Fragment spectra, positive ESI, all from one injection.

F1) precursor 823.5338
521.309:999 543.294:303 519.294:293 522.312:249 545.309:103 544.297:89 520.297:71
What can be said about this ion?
No confident match or formula. Elutes at 2231 s.

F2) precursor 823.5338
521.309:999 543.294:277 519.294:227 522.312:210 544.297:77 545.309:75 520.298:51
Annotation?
No annotation. Elutes at 2236 s.

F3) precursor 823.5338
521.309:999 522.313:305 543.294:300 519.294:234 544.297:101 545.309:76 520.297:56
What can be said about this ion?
Unknown. Elutes at 2238 s.

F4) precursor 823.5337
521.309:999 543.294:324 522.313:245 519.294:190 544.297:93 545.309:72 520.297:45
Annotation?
Not annotated. Elutes at 2241 s.

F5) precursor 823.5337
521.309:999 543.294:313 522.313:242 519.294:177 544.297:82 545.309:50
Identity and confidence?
Unknown. Elutes at 2246 s.

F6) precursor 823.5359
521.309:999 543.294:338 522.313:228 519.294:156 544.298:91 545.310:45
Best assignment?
Unassigned. Elutes at 2251 s.

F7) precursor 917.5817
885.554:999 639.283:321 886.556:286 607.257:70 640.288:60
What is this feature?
Unassigned. Elutes at 2257 s.

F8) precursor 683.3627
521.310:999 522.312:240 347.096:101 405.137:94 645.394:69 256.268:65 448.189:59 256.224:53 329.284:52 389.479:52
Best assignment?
No confident match or formula. Elutes at 2260 s.

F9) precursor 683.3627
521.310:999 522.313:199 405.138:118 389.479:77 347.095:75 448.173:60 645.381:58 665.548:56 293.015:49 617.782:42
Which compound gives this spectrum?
Unknown. Elutes at 2263 s.

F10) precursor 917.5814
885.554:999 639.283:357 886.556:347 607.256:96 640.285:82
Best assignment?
No confident match or formula. Elutes at 2264 s.

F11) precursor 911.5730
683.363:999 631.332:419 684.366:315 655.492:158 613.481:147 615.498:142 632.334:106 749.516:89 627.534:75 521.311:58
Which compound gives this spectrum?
No annotation. Elutes at 2269 s.

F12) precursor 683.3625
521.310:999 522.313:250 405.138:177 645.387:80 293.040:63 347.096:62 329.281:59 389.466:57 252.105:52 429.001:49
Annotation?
No confident match or formula. Elutes at 2270 s.

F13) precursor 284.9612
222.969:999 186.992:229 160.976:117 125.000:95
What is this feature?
Neutral formula C6H12Cl3O4P ([M+H]+); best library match Tris(2-chloroethyl) phosphate, SMILES O=P(OCCCl)(OCCCl)OCCCl. Class: Organic acids and derivatives / Organic phosphoric acids and derivatives. Elutes at 2287 s.

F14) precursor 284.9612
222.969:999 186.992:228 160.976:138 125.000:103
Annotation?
Neutral formula C6H12Cl3O4P ([M+H]+); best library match Tris(2-chloroethyl) phosphate, SMILES O=P(OCCCl)(OCCCl)OCCCl. A positional isomer or stereoisomer could give the same spectrum. Belongs to Organic acids and derivatives > Organic phosphoric acids and derivatives. Elutes at 2294 s.

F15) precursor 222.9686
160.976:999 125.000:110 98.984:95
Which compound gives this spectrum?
The ion is C4H10Cl2O4P+. May be an in-source fragment. (p = 0.95). Elutes at 2296 s.

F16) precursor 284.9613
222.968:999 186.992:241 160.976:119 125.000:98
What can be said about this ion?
[M+H]+, C6H12Cl3O4P, ClCCOP(=O)(OCCCl)OCCCl, Tris(2-chloroethyl) phosphate [level 2] A positional isomer or stereoisomer could give the same spectrum. (Organic acids and derivatives > Organic phosphoric acids and derivatives). Elutes at 2298 s.

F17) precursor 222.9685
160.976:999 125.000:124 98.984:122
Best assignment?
The ion is C4H10Cl2O4P+. May be an in-source fragment. (p = 0.95). Elutes at 2299 s.

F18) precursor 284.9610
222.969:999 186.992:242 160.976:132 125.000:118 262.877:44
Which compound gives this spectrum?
Level 2: Tris(2-chloroethyl) phosphate | C6H12Cl3O4P | [M+H]+ | O=P(OCCCl)(OCCCl)OCCCl No standard was run, so an isomer is possible. Class: Organic phosphoric acids and derivatives. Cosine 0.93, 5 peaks. Elutes at 2303 s.

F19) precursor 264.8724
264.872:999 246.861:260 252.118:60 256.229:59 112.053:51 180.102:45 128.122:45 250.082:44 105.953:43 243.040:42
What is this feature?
Unknown. Elutes at 2309 s.

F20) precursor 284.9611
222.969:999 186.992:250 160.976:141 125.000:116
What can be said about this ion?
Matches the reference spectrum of Tris(2-chloroethyl) phosphate. Formula C6H12Cl3O4P, ion [M+H]+, structure O=P(OCCCl)(OCCCl)OCCCl. Belongs to Organic acids and derivatives / Organic phosphoric acids and derivatives. Elutes at 2321 s.

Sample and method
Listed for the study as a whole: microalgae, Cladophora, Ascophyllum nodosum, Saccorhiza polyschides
Instrument: LTQ Orbitrap
Sample: extract: ethyl acetate
Study: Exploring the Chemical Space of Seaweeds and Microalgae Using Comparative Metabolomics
